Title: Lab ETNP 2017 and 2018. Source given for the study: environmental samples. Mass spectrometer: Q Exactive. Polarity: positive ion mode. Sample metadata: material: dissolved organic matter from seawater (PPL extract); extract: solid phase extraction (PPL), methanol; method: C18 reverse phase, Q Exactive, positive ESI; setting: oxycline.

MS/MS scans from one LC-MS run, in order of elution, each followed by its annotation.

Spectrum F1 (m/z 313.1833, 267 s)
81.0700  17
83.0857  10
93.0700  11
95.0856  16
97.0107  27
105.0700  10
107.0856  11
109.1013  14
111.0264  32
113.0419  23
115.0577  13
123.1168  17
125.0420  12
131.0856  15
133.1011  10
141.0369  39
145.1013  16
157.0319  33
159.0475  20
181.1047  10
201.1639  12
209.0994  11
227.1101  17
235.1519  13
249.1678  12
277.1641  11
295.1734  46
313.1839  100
Ion formula probably C17H29O3S+. Confidence 0.85.
Annotated peaks: 81.0700 C6H9+; 83.0857 C6H11+; 93.0700 C7H9+; 95.0856 C7H11+; 97.0107 C5H5S+; 105.0700 C8H9+; 107.0856 C8H11+; 109.1013 C8H13+; 111.0264 C6H7S+; 113.0419 C6H9S+; 115.0577 C6H11S+ (C11H18O3 lost); 123.1168 C9H15+ (C8H14O3S lost); 125.0420 C7H9S+ (C10H20O3 lost); 131.0856 C10H11+ (C7H18O3S lost); 133.1011 C10H13+ (C7H16O3S lost); 141.0369 C7H9OS+ (C10H20O2 lost); 145.1013 C11H13+ (C6H16O3S lost); 157.0319 C7H9O2S+ (C10H20O lost); 159.0475 C7H11O2S+ (C10H18O lost); 181.1047 C11H17S+ (C6H12O3 lost); 201.1639 C15H21+ (C2H8O3S lost); 209.0994 C12H17OS+ (C5H12O2 lost); 227.1101 C12H19O2S+ (C5H10O lost); 235.1519 C15H23S+ (C2H6O3 lost); 249.1678 C16H25S+ (CH2O2 + H2O lost); 295.1734 C17H27O2S+ (H2O lost); 313.1839 precursor

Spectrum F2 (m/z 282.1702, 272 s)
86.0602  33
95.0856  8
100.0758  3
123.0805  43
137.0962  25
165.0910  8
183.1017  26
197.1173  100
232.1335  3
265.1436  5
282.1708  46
Ion formula C15H24NO4+; adduct and structure open. Confidence 1.00.
Annotated peaks: 86.0602 C4H8NO+ (C11H16O3 lost); 95.0856 C7H11+ (C8H13NO4 lost); 123.0805 C8H11O+ (C7H13NO3 lost); 137.0962 C9H13O+ (C6H11NO3 lost); 165.0910 C10H13O2+ (C5H11NO2 lost); 183.1017 C10H15O3+ (C5H9NO lost); 197.1173 C11H17O3+ (C4H7NO lost); 265.1436 C15H21O4+ (NH3 lost); 282.1708 precursor

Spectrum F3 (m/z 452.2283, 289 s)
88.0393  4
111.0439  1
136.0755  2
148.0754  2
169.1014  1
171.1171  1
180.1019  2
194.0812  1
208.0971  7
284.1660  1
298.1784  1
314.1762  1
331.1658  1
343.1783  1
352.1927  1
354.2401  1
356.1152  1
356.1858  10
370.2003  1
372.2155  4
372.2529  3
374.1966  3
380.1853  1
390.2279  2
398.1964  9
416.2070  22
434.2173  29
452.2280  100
C23H34NO8+ fits the precursor and fragments; [M+H]+ of C23H33NO8. Structure not assigned.
Annotated peaks: 88.0393 C3H6NO2+; 136.0755 C8H10NO+; 148.0754 C9H10NO+; 180.1019 C10H14NO2+; 208.0971 C11H14NO3+; 314.1762 C19H24NO3+ (C4H10O5 lost); 356.1858 C21H26NO4+ (C2H8O4 lost); 370.2003 C22H28NO4+ (CH6O4 lost); 372.2155 C22H30NO4+ (CH4O4 lost); 374.1966 C21H28NO5+ (C2H6O3 lost); 390.2279 C22H32NO5+ (CH2O3 lost); 398.1964 C23H28NO5+ (3 H2O lost); 416.2070 C23H30NO6+ (2 H2O lost); 434.2173 C23H32NO7+ (H2O lost); 452.2280 precursor

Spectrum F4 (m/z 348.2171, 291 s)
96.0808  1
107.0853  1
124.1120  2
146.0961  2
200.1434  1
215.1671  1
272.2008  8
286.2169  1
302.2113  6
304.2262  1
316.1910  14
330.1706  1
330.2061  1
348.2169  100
Ion formula C20H30NO4+; adduct and structure open. Confidence 0.99.
Annotated peaks: 96.0808 C6H10N+; 107.0853 C8H11+; 124.1120 C8H14N+; 146.0961 C10H12N+; 200.1434 C14H18N+ (C6H12O4 lost); 272.2008 C18H26NO+ (C2H4O3 lost); 286.2169 C19H28NO+ (CH2O3 lost); 302.2113 C19H28NO2+ (CH2O2 lost); 304.2262 C19H30NO2+ (CO2 lost); 316.1910 C19H26NO3+ (CH4O lost); 330.2061 C20H28NO3+ (H2O lost); 348.2169 precursor

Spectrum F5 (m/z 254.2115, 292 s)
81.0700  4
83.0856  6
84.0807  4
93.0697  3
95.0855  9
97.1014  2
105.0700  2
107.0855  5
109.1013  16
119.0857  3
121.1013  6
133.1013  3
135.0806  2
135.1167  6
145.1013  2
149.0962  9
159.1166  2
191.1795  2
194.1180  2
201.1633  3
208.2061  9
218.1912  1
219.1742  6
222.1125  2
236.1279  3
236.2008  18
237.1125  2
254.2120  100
Ion formula C15H28NO2+; adduct and structure open. Confidence 1.00.
Annotated peaks: 81.0700 C6H9+ (C9H19NO2 lost); 83.0856 C6H11+ (C9H17NO2 lost); 93.0697 C7H9+ (C8H19NO2 lost); 95.0855 C7H11+ (C8H17NO2 lost); 97.1014 C7H13+ (C8H15NO2 lost); 105.0700 C8H9+ (C7H19NO2 lost); 107.0855 C8H11+ (C7H17NO2 lost); 109.1013 C8H13+ (C7H15NO2 lost); 119.0857 C9H11+ (C6H17NO2 lost); 121.1013 C9H13+ (C6H15NO2 lost); 133.1013 C10H13+ (C5H15NO2 lost); 135.0806 C9H11O+ (C6H17NO lost); 135.1167 C10H15+ (C5H13NO2 lost); 159.1166 C12H15+ (C3H13NO2 lost); 191.1795 C14H23+ (CH5NO2 lost); 201.1633 C15H21+ (2 H2O + NH3 lost); 208.2061 C14H26N+ (CH2O2 lost); 218.1912 C15H24N+ (2 H2O lost); 219.1742 C15H23O+ (H2O + NH3 lost); 236.2008 C15H26NO+ (H2O lost); 254.2120 precursor

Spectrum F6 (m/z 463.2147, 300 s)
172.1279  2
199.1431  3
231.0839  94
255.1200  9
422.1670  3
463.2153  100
Unassigned.

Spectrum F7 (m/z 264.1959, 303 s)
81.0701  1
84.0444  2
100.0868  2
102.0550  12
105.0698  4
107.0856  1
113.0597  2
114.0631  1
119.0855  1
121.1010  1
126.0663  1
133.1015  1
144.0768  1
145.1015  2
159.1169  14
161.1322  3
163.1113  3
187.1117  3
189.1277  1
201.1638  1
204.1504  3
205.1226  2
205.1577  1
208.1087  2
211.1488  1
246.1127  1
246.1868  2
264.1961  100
Ion formula C16H26NO2+; adduct and structure open. Confidence 1.00.
Annotated peaks: 81.0701 C6H9+ (C10H17NO2 lost); 84.0444 C4H6NO+ (C12H20O lost); 102.0550 C4H8NO2+ (C12H18 lost); 105.0698 C8H9+ (C8H17NO2 lost); 107.0856 C8H11+ (C8H15NO2 lost); 113.0597 C6H9O2+ (C10H17N lost); 119.0855 C9H11+ (C7H15NO2 lost); 121.1010 C9H13+ (C7H13NO2 lost); 133.1015 C10H13+ (C6H13NO2 lost); 145.1015 C11H13+ (C5H13NO2 lost); 159.1169 C12H15+ (C4H11NO2 lost); 161.1322 C12H17+ (C4H9NO2 lost); 163.1113 C11H15O+ (C5H11NO lost); 187.1117 C13H15O+ (C3H11NO lost); 189.1277 C13H17O+ (C3H9NO lost); 201.1638 C15H21+ (CH5NO2 lost); 204.1504 C14H20O+•; 205.1226 C13H17O2+ (C3H9N lost); 211.1488 C16H19+ (2 H2O + NH3 lost); 264.1961 precursor

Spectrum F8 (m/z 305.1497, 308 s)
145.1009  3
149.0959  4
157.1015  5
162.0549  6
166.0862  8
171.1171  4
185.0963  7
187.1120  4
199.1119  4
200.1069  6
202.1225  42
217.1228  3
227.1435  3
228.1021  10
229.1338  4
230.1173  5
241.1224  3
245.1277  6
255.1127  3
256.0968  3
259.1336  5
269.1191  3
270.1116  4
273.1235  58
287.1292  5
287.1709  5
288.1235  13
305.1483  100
Ion formula probably C16H21N2O4+. Confidence 0.81.
Annotated peaks: 145.1009 C11H13+ (C5H8N2O4 lost); 149.0959 C10H13O+ (C6H8N2O3 lost); 157.1015 C12H13+ (C4H8N2O4 lost); 162.0549 C9H8NO2+ (C7H13NO2 lost); 166.0862 C9H12NO2+ (C7H9NO2 lost); 171.1171 C13H15+ (C3H6N2O4 lost); 185.0963 C13H13O+ (C3H8N2O3 lost); 187.1120 C13H15O+ (C3H6N2O3 lost); 199.1119 C14H15O+ (C2H6N2O3 lost); 200.1069 C13H14NO+ (C3H7NO3 lost); 202.1225 C13H16NO+ (C3H5NO3 lost); 217.1228 C14H17O2+ (C2H4N2O2 lost); 228.1021 C14H14NO2+ (C2H7NO2 lost); 229.1338 C14H17N2O+ (C2H4O3 lost); 230.1173 C14H16NO2+ (C2H5NO2 lost); 245.1277 C14H17N2O2+ (C2H4O2 lost); 255.1127 C15H15N2O2+ (CH6O2 lost); 256.0968 C15H14NO3+ (CH7NO lost); 270.1116 C16H16NO3+ (H2O + NH3 lost); 273.1235 C15H17N2O3+ (CH4O lost); 288.1235 C16H18NO4+ (NH3 lost); 305.1483 precursor

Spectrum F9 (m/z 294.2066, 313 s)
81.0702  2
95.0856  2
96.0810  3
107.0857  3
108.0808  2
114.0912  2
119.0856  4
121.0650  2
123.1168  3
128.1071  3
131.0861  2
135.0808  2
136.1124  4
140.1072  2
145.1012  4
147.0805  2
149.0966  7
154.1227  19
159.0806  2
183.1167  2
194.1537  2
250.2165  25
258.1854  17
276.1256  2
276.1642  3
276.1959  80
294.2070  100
Ion formula C17H28NO3+; adduct and structure open. Confidence 1.00.
Annotated peaks: 119.0856 C9H11+ (C8H17NO3 lost); 123.1168 C9H15+ (C8H13NO3 lost); 136.1124 C9H14N+ (C8H14O3 lost); 145.1012 C11H13+ (C6H15NO3 lost); 149.0966 C10H13O+ (C7H15NO2 lost); 154.1227 C9H16NO+ (C8H12O2 lost); 250.2165 C16H28NO+ (CO2 lost); 258.1854 C17H24NO+ (2 H2O lost); 276.1959 C17H26NO2+ (H2O lost); 294.2070 precursor

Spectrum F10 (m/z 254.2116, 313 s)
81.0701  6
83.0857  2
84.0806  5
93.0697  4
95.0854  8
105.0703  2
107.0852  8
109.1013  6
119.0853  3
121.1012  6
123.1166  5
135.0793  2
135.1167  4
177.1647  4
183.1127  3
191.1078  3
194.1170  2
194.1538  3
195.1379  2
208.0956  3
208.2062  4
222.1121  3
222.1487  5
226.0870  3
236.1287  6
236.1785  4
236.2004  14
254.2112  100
Ion formula C15H28NO2+; adduct and structure open. Confidence 0.99.
Annotated peaks: 81.0701 C6H9+ (C9H19NO2 lost); 83.0857 C6H11+ (C9H17NO2 lost); 93.0697 C7H9+ (C8H19NO2 lost); 95.0854 C7H11+ (C8H17NO2 lost); 105.0703 C8H9+ (C7H19NO2 lost); 107.0852 C8H11+ (C7H17NO2 lost); 109.1013 C8H13+ (C7H15NO2 lost); 119.0853 C9H11+ (C6H17NO2 lost); 121.1012 C9H13+ (C6H15NO2 lost); 123.1166 C9H15+ (C6H13NO2 lost); 135.1167 C10H15+ (C5H13NO2 lost); 177.1647 C13H21+ (C2H7NO2 lost); 194.1538 C12H20NO+ (C3H8O lost); 195.1379 C12H19O2+ (C3H9N lost); 208.2062 C14H26N+ (CH2O2 lost); 236.2004 C15H26NO+ (H2O lost); 254.2112 precursor

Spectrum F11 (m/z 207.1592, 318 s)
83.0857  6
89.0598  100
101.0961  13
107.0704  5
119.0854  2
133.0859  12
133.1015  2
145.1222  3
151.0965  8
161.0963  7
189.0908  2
[M+H]+ of C10H22O4: Triethylene glycol monobutyl ether, CCCCOCCOCCOCCO. Likely class: Organooxygen compounds. Confidence 0.97.
Annotated peaks: 83.0857 C6H11+ (C4H12O4 lost); 89.0598 C4H9O2+ (*CCOCCO); 101.0961 C6H13O+ (*CCOCCCC); 107.0704 C4H11O3+ (*OCCOCCO); 133.0859 C6H13O3+ (*CCOCCOCCO); 151.0965 C6H15O4+ (*OCCOCCOCCO)
Structure candidates for C10H22O4 [M+H]+, most likely first: Triethylene glycol monobutyl ether, CCCCOCCOCCOCCO: 0.97; other: 0.03

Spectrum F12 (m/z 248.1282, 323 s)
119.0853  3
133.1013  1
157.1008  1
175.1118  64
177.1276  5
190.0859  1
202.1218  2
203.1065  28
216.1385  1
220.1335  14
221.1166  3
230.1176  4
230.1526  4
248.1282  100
Likely formula C14H17NO3 ([M+H]+, ion C14H18NO3+). Confidence 0.84.
Annotated peaks: 119.0853 C9H11+ (C5H7NO3 lost); 175.1118 C12H15O+ (C2H3NO2 lost); 177.1276 C12H17O+ (C2HNO2 lost); 203.1065 C13H15O2+ (CH3NO lost); 220.1335 C13H18NO2+ (CO lost); 221.1166 C13H17O3+ (HCN lost); 230.1176 C14H16NO2+ (H2O lost); 248.1282 precursor

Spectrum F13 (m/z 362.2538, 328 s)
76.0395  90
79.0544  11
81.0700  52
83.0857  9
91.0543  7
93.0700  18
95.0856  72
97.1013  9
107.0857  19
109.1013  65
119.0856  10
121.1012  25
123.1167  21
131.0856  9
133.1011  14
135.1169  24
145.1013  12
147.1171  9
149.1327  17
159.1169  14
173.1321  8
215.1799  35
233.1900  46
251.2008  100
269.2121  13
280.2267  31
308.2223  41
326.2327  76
Likely formula C18H35NO6 ([M+H]+, ion C18H36NO6+). Likely class: Carboxylic acids and derivatives. Confidence 0.99.
Annotated peaks: 76.0395 C2H6NO2+; 79.0544 C6H7+; 81.0700 C6H9+; 83.0857 C6H11+; 91.0543 C7H7+; 93.0700 C7H9+; 95.0856 C7H11+; 97.1013 C7H13+; 107.0857 C8H11+; 109.1013 C8H13+; 119.0856 C9H11+; 121.1012 C9H13+; 123.1167 C9H15+; 131.0856 C10H11+; 133.1011 C10H13+; 135.1169 C10H15+; 145.1013 C11H13+; 147.1171 C11H15+; 149.1327 C11H17+; 159.1169 C12H15+; 173.1321 C13H17+ (C5H19NO6 lost); 215.1799 C16H23+ (C2H13NO6 lost); 233.1900 C16H25O+ (C2H11NO5 lost); 251.2008 C16H27O2+ (C2H9NO4 lost); 269.2121 C16H29O3+ (C2H7NO3 lost); 280.2267 C17H30NO2+ (CH6O4 lost); 308.2223 C18H30NO3+ (3 H2O lost); 326.2327 C18H32NO4+ (2 H2O lost)
Structure candidates for C18H35NO6 [M+H]+, most likely first: O=C(O)CNC(=O)CCCCCCCC(O)C(O)CCCCCCO (in silico): 0.16; other: 0.84

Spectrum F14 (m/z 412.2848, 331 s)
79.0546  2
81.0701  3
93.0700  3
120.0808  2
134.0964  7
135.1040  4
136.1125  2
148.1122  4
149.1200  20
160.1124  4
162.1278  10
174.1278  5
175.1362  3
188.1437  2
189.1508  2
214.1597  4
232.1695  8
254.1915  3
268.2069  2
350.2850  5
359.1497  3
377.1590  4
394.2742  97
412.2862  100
Ion formula C26H38NO3+; adduct and structure open. Confidence 1.00.
Annotated peaks: 134.0964 C9H12N+; 148.1122 C10H14N+; 149.1200 C10H15N+•; 162.1278 C11H16N+; 174.1278 C12H16N+; 232.1695 C15H22NO+ (C11H16O2 lost); 350.2850 C25H36N+ (CH2O3 lost); 394.2742 C26H36NO2+ (H2O lost); 412.2862 precursor

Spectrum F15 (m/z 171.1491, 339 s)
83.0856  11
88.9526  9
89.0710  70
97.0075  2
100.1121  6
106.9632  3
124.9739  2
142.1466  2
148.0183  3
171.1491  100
Likely formula C9H18N2O ([M+H]+, ion C9H19N2O+). Confidence 0.93.
Annotated peaks: 83.0856 C6H11+ (C3H8N2O lost); 89.0710 C3H9N2O+ (C6H10 lost); 100.1121 C6H14N+ (C3H5NO lost); 171.1491 precursor
Structure candidates for C9H18N2O [M+H]+, most likely first: 2-amino-N-cyclohexylpropanamide, CC(N)C(=O)NC1CCCCC1: 0.08; 2-(methylamino)-N-(1-methylcyclopentyl)acetamide, CNCC(=O)NC1(C)CCCC1: 0.04; 1-Cyclohexyl-3-ethylurea, CCNC(=O)NC1CCCCC1: 0.04; other: 0.84

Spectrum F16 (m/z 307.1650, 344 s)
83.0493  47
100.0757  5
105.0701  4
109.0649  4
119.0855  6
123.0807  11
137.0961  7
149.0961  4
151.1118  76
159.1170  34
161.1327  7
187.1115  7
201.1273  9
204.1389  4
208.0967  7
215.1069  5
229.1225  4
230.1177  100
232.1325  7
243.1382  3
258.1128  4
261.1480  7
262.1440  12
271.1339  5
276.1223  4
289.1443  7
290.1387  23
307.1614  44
Ion formula C16H23N2O4+; adduct and structure open. Confidence 0.96.
Annotated peaks: 83.0493 C5H7O+; 100.0757 C5H10NO+; 105.0701 C8H9+; 119.0855 C9H11+ (C7H12N2O4 lost); 123.0807 C8H11O+ (C8H12N2O3 lost); 137.0961 C9H13O+ (C7H10N2O3 lost); 151.1118 C10H15O+ (C6H8N2O3 lost); 159.1170 C12H15+ (C4H8N2O4 lost); 161.1327 C12H17+ (C4H6N2O4 lost); 187.1115 C13H15O+ (C3H8N2O3 lost); 201.1273 C14H17O+ (C2H6N2O3 lost); 208.0967 C11H14NO3+ (C5H9NO lost); 215.1069 C14H15O2+ (C2H8N2O2 lost); 230.1177 C14H16NO2+ (C2H7NO2 lost); 232.1325 C14H18NO2+ (C2H5NO2 lost); 262.1440 C15H20NO3+ (CH3NO lost); 276.1223 C15H18NO4+ (CH5N lost); 290.1387 C16H20NO4+ (NH3 lost)

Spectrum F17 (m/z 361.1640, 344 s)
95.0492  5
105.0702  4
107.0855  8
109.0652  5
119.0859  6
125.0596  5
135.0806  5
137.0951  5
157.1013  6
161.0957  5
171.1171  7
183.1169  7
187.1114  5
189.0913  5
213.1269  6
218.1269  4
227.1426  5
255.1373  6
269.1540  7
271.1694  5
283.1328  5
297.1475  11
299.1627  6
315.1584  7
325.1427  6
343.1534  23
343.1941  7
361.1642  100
Ion formula C20H25O6+; adduct and structure open. Confidence 1.00.
Annotated peaks: 95.0492 C6H7O+; 105.0702 C8H9+; 107.0855 C8H11+; 109.0652 C7H9O+; 119.0859 C9H11+; 125.0596 C7H9O2+; 135.0806 C9H11O+; 137.0951 C9H13O+; 157.1013 C12H13+; 161.0957 C11H13O+; 171.1171 C13H15+ (C7H10O6 lost); 183.1169 C14H15+ (C6H10O6 lost); 187.1114 C13H15O+ (C7H10O5 lost); 189.0913 C12H13O2+ (C8H12O4 lost); 213.1269 C15H17O+ (C5H8O5 lost); 227.1426 C16H19O+ (C4H6O5 lost); 255.1373 C17H19O2+ (C3H6O4 lost); 269.1540 C18H21O2+ (C2H4O4 lost); 271.1694 C18H23O2+ (C2H2O4 lost); 283.1328 C18H19O3+ (C2H6O3 lost); 297.1475 C19H21O3+ (CH2O2 + H2O lost); 315.1584 C19H23O4+ (CH2O2 lost); 325.1427 C20H21O4+ (2 H2O lost); 343.1534 C20H23O5+ (H2O lost); 361.1642 precursor

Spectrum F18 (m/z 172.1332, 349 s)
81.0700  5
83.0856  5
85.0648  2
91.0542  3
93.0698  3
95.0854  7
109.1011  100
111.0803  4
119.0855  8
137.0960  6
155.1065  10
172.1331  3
Likely formula C9H14O2 ([M+NH4]+, ion C9H18NO2+). Confidence 0.83.
Annotated peaks: 81.0700 C6H9+ (C3H9NO2 lost); 83.0856 C6H11+ (C3H7NO2 lost); 95.0854 C7H11+ (C2H7NO2 lost); 109.1011 C8H13+ (CH5NO2 lost); 111.0803 C7H11O+ (C2H7NO lost); 119.0855 C9H11+ (2 H2O + NH3 lost); 137.0960 C9H13O+ (H2O + NH3 lost); 155.1065 C9H15O2+ (NH3 lost); 172.1331 precursor

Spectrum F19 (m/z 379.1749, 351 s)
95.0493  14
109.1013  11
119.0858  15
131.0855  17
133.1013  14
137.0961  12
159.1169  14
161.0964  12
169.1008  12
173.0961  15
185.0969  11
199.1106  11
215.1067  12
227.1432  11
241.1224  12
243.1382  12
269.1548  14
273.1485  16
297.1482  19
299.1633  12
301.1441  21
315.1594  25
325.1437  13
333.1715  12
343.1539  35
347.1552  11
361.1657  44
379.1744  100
Likely formula C20H26O7 ([M+H]+, ion C20H27O7+). Confidence 0.83.
Annotated peaks: 95.0493 C6H7O+; 109.1013 C8H13+; 119.0858 C9H11+; 131.0855 C10H11+; 133.1013 C10H13+; 137.0961 C9H13O+; 159.1169 C12H15+; 161.0964 C11H13O+; 169.1008 C13H13+; 173.0961 C12H13O+; 185.0969 C13H13O+ (C7H14O6 lost); 215.1067 C14H15O2+ (C6H12O5 lost); 227.1432 C16H19O+ (C4H8O6 lost); 241.1224 C16H17O2+ (C4H10O5 lost); 243.1382 C16H19O2+ (C4H8O5 lost); 273.1485 C17H21O3+ (C3H6O4 lost); 297.1482 C19H21O3+ (CH6O4 lost); 299.1633 C19H23O3+ (CH4O4 lost); 301.1441 C18H21O4+ (C2H6O3 lost); 315.1594 C19H23O4+ (CH2O2 + H2O lost); 325.1437 C20H21O4+ (3 H2O lost); 343.1539 C20H23O5+ (2 H2O lost); 361.1657 C20H25O6+ (H2O lost); 379.1744 precursor

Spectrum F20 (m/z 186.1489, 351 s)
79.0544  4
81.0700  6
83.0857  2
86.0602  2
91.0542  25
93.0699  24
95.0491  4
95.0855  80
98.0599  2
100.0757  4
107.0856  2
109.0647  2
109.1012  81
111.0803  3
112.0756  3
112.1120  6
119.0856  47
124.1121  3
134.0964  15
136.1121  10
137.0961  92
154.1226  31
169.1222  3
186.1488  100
Ion formula C10H20NO2+; adduct and structure open. Confidence 1.00.
Annotated peaks: 79.0544 C6H7+ (C4H13NO2 lost); 81.0700 C6H9+ (C4H11NO2 lost); 91.0542 C7H7+ (C3H13NO2 lost); 93.0699 C7H9+ (C3H11NO2 lost); 95.0491 C6H7O+ (C4H13NO lost); 95.0855 C7H11+ (C3H9NO2 lost); 100.0757 C5H10NO+ (C5H10O lost); 109.1012 C8H13+ (C2H7NO2 lost); 112.1120 C7H14N+ (C3H6O2 lost); 119.0856 C9H11+ (CH9NO2 lost); 134.0964 C9H12N+ (CH8O2 lost); 136.1121 C9H14N+ (CH6O2 lost); 137.0961 C9H13O+ (CH7NO lost); 154.1226 C9H16NO+ (CH4O lost); 186.1488 precursor

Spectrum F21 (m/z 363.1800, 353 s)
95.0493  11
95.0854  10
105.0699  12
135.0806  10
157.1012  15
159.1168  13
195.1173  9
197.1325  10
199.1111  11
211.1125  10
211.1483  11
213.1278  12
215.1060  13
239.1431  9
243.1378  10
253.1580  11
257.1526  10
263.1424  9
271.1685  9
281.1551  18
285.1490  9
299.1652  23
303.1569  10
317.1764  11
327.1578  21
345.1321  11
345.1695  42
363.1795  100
Likely formula C20H26O6 ([M+H]+, ion C20H27O6+). Confidence 0.87.
Annotated peaks: 95.0493 C6H7O+; 95.0854 C7H11+; 105.0699 C8H9+; 135.0806 C9H11O+; 157.1012 C12H13+; 159.1168 C12H15+; 195.1173 C15H15+ (C5H12O6 lost); 197.1325 C15H17+ (C5H10O6 lost); 199.1111 C14H15O+ (C6H12O5 lost); 211.1125 C15H15O+ (C5H12O5 lost); 211.1483 C16H19+ (C4H8O6 lost); 213.1278 C15H17O+ (C5H10O5 lost); 215.1060 C14H15O2+ (C6H12O4 lost); 239.1431 C17H19O+ (C3H8O5 lost); 243.1378 C16H19O2+ (C4H8O4 lost); 253.1580 C18H21O+ (C2H6O5 lost); 263.1424 C19H19O+ (CH8O5 lost); 271.1685 C18H23O2+ (C2H4O4 lost); 285.1490 C18H21O3+ (C2H6O3 lost); 299.1652 C19H23O3+ (CH2O2 + H2O lost); 327.1578 C20H23O4+ (2 H2O lost); 345.1695 C20H25O5+ (H2O lost); 363.1795 precursor

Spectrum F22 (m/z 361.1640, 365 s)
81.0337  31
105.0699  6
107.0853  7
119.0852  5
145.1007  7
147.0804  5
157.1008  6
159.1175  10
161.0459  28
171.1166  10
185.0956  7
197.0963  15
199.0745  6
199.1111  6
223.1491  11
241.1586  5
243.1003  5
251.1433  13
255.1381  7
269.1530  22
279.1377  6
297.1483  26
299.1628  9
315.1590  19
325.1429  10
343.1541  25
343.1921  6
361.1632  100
Likely formula C20H24O6 ([M+H]+, ion C20H25O6+). Confidence 0.93.
Annotated peaks: 81.0337 C5H5O+; 105.0699 C8H9+; 107.0853 C8H11+; 119.0852 C9H11+; 145.1007 C11H13+; 147.0804 C10H11O+; 157.1008 C12H13+; 159.1175 C12H15+; 171.1166 C13H15+ (C7H10O6 lost); 185.0956 C13H13O+ (C7H12O5 lost); 197.0963 C14H13O+ (C6H12O5 lost); 199.0745 C13H11O2+ (C7H14O4 lost); 199.1111 C14H15O+ (C6H10O5 lost); 223.1491 C17H19+ (C3H6O6 lost); 241.1586 C17H21O+ (C3H4O5 lost); 251.1433 C18H19O+ (C2H6O5 lost); 255.1381 C17H19O2+ (C3H6O4 lost); 269.1530 C18H21O2+ (C2H4O4 lost); 279.1377 C19H19O2+ (CH6O4 lost); 297.1483 C19H21O3+ (CH2O2 + H2O lost); 315.1590 C19H23O4+ (CH2O2 lost); 325.1429 C20H21O4+ (2 H2O lost); 343.1541 C20H23O5+ (H2O lost); 361.1632 precursor
